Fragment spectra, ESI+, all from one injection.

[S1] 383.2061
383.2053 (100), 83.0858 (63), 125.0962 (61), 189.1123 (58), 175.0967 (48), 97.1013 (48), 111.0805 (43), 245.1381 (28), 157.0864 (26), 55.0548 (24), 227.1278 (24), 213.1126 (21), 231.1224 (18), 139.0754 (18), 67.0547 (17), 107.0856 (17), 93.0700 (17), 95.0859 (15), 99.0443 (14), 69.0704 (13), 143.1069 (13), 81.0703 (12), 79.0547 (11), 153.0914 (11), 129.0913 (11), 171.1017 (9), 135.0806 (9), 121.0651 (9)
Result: Ion formula probably C20H31O7+. Another ion of the same compound would help confirm this. Retention 228 s.

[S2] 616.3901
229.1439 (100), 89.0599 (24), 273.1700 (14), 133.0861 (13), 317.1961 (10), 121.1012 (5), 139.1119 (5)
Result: C28H58NO13+; most likely C28H54O13 as [M+NH4]+. No structure assigned. Retention 227 s.
Candidates for C28H54O13 [M+NH4]+, with the chance of each: O=C(CCCCCCCCC(=O)OCCOCCOCCOCCOCCO)OCCOCCOCCOCCO (in silico): 0.09; O=C(O)CCCCCCCCC(=O)OCCOCCOCCOCCOCCOCCOCCOCCOCCO (in silico): 0.07; something else: 0.84

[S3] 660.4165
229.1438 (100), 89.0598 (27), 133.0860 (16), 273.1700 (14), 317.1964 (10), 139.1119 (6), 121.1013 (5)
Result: C30H62NO14+; most likely C30H58O14 as [M+NH4]+. No structure assigned. Retention 229 s.
Candidates for C30H58O14 [M+NH4]+, with the chance of each: O=C(CCCCCCCCC(=O)OCCOCCOCCOCCOCCO)OCCOCCOCCOCCOCCO (in silico): 0.11; O=C(O)CCCCCCCCC(=O)OCCOCCOCCOCCOCCOCCOCCOCCOCCOCCO (in silico): 0.05; something else: 0.84

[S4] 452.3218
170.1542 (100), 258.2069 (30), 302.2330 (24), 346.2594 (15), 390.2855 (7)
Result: The ion is best explained as C22H46NO8+. Retention 226 s.

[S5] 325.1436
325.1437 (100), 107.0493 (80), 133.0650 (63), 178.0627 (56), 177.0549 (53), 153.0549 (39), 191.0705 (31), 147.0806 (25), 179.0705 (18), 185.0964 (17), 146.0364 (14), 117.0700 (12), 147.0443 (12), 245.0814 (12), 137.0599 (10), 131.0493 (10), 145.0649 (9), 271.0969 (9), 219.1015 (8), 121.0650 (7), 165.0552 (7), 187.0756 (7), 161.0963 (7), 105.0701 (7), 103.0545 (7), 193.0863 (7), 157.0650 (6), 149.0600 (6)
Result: Composition C20H21O4+; not identified further. Retention 224 s.

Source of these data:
Source: Homo sapiens
MS platform: Q Exactive
Sample: time: day 18; material: saliva swab; extract: methanol-water (4:1); clinical group: Staphylococcus aureus device infection; method: C18 reverse phase, positive ESI, Q Exactive; treatment: bacteriophage therapy with antibiotics
Study: Bacteriophage
Accession: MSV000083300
